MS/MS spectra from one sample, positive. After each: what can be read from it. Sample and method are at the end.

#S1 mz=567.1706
165.018, 0.11 = C8H5O4+ / 177.018, 0.05 = C9H5O4+ / 195.029, 1.00 = C9H7O5+ / 219.029, 0.52 = C11H7O5+ / 231.029, 0.25 = C12H7O5+ / 243.028, 0.07 = C13H7O5+ / 249.040, 0.10 = C12H9O6+ / 261.039, 0.31 = C13H9O6+ / 273.075, 0.06 = C15H13O5+ / 279.050, 0.12 = C13H11O7+ / 285.076, 0.39 = C16H13O5+ / 297.077, 0.20 / 315.087, 0.10 / 339.086, 0.27 = C19H15O6+ / 351.086, 0.26 / 363.086, 0.09 / 381.097, 0.07 / 399.107, 0.07 = C21H19O8+ (C5H12O6 lost)
Assignment: Likely formula C26H30O14 ([M+H]+, ion C26H31O14+). Retention 1.7 min.
Possible structures for C26H30O14 [M+H]+ (probability): O=C1CC(c2ccc(O)cc2)Oc2cc(O)c(C3OC(COC4OCC(O)(CO)C4O)C(O)C(O)C3O)c(O)c21 (10%) | O=C1CC(c2ccc(O)cc2)Oc2cc(O)c(C3OC(CO)C(O)C(O)C3OC3OCC(O)(CO)C3O)c(O)c21 (in silico) (9%) | O=C1CC(c2ccc(OC3OCC(O)(CO)C3O)cc2)Oc2cc(O)c(C3OC(CO)C(O)C(O)C3O)c(O)c21 (6%) | O=C1CC(c2ccc(O)cc2)Oc2c1c(O)c(C1OCC(O)C(O)C1O)c(O)c2C1OC(CO)C(O)C(O)C1O (4%) | 8-C-arabinopyranosyl-7-O-glucopyranosylnaringenin, O=C1CC(c2ccc(O)cc2)Oc2c1c(O)cc(OC1OC(CO)C(O)C(O)C1O)c2C1OCC(O)C(O)C1O (4%) | something else (67%)

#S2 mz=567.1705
69.034, 0.05 = C4H5O+ / 85.028, 0.05 = C4H5O2+ / 147.044, 0.10 = C9H7O2+ / 165.018, 0.31 = C8H5O4+ / 177.018, 0.12 = C9H5O4+ / 183.029, 0.12 = C8H7O5+ / 191.034, 0.16 = C10H7O4+ / 195.029, 1.00 = C9H7O5+ / 219.029, 0.53 = C11H7O5+ / 231.029, 0.34 = C12H7O5+ / 243.028, 0.12 = C13H7O5+ / 249.039, 0.12 = C12H9O6+ / 261.039, 0.21 = C13H9O6+ / 279.051, 0.04 = C13H11O7+ / 285.076, 0.11 = C16H13O5+ / 297.077, 0.07 / 339.087, 0.05 / 351.086, 0.05
Assignment: Composition C26H31O14+; not identified further. Likely class: Flavonoids. Retention 1.7 min.

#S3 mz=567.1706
165.018, 0.13 = C8H5O4+ / 195.029, 1.00 = C9H7O5+ / 214.877, 0.06 / 219.029, 0.61 = C11H7O5+ / 231.028, 0.24 = C12H7O5+ / 243.029, 0.07 = C13H7O5+ / 249.039, 0.09 = C12H9O6+ / 261.039, 0.31 = C13H9O6+ / 273.075, 0.09 = C15H13O5+ / 279.049, 0.14 = C13H11O7+ / 285.076, 0.42 = C16H13O5+ / 297.078, 0.19 / 315.086, 0.11 = C17H15O6+ / 339.086, 0.32 = C19H15O6+ / 351.085, 0.26 / 363.085, 0.08 / 381.098, 0.09 / 399.107, 0.08 = C21H19O8+ (C5H12O6 lost)
Assignment: Likely formula C26H30O14 ([M+H]+, ion C26H31O14+). Likely class: Flavonoids. Retention 1.7 min.
Possible structures for C26H30O14 [M+H]+ (probability): O=C1CC(c2ccc(O)cc2)Oc2cc(O)c(C3OC(COC4OCC(O)(CO)C4O)C(O)C(O)C3O)c(O)c21 (10%) | O=C1CC(c2ccc(O)cc2)Oc2cc(O)c(C3OC(CO)C(O)C(O)C3OC3OCC(O)(CO)C3O)c(O)c21 (in silico) (9%) | O=C1CC(c2ccc(OC3OCC(O)(CO)C3O)cc2)Oc2cc(O)c(C3OC(CO)C(O)C(O)C3O)c(O)c21 (6%) | O=C1CC(c2ccc(O)cc2)Oc2c1c(O)c(C1OCC(O)C(O)C1O)c(O)c2C1OC(CO)C(O)C(O)C1O (4%) | 8-C-arabinopyranosyl-7-O-glucopyranosylnaringenin, O=C1CC(c2ccc(O)cc2)Oc2c1c(O)cc(OC1OC(CO)C(O)C(O)C1O)c2C1OCC(O)C(O)C1O (4%) | something else (67%)

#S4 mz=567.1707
85.028, 0.06 = C4H5O2+ / 147.044, 0.11 = C9H7O2+ / 153.018, 0.04 = C7H5O4+ / 165.018, 0.31 = C8H5O4+ / 177.018, 0.08 = C9H5O4+ / 183.029, 0.10 = C8H7O5+ / 191.034, 0.13 = C10H7O4+ / 195.029, 1.00 = C9H7O5+ / 219.029, 0.49 = C11H7O5+ / 231.028, 0.36 = C12H7O5+ / 233.044, 0.05 = C12H9O5+ / 243.029, 0.09 = C13H7O5+ / 249.039, 0.11 = C12H9O6+ / 261.039, 0.23 = C13H9O6+ / 285.076, 0.13 = C16H13O5+ / 297.076, 0.11 = C17H13O5+ / 339.087, 0.06 = C19H15O6+ / 351.083, 0.05
Assignment: Composition C26H31O14+; not identified further. Likely class: Flavonoids. Retention 1.7 min.

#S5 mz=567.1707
57.034, 0.25 = C3H5O+ / 85.028, 0.54 = C4H5O2+ / 95.049, 0.14 = C6H7O+ / 119.049, 0.15 = C8H7O+ / 121.028, 0.50 = C7H5O2+ / 123.044, 0.16 = C7H7O2+ / 147.044, 0.28 = C9H7O2+ / 149.023, 0.13 = C8H5O3+ / 153.018, 0.15 = C7H5O4+ / 163.039, 0.24 = C9H7O3+ / 165.018, 0.80 = C8H5O4+ / 177.018, 0.35 = C9H5O4+ / 183.029, 0.34 = C8H7O5+ / 189.018, 0.13 / 191.034, 0.64 = C10H7O4+ / 195.028, 1.00 = C9H7O5+ / 219.028, 0.25 = C11H7O5+ / 231.028, 0.29 = C12H7O5+
Assignment: Composition C26H31O14+; not identified further. Likely class: Flavonoids. Retention 1.7 min.

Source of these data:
Preparation in this study: LC-accurate mass MS/MS in positive ESI mode with a PFP column; mixtures of compound standards.
Run details: material: mixture of reference compounds (metabolites and exposome chemicals); method: positive ESI, PFP column; run type: standard
Dataset: 2022 CASMI Contest - Raw Data
Keywords: CASMI Metabolomics
Repository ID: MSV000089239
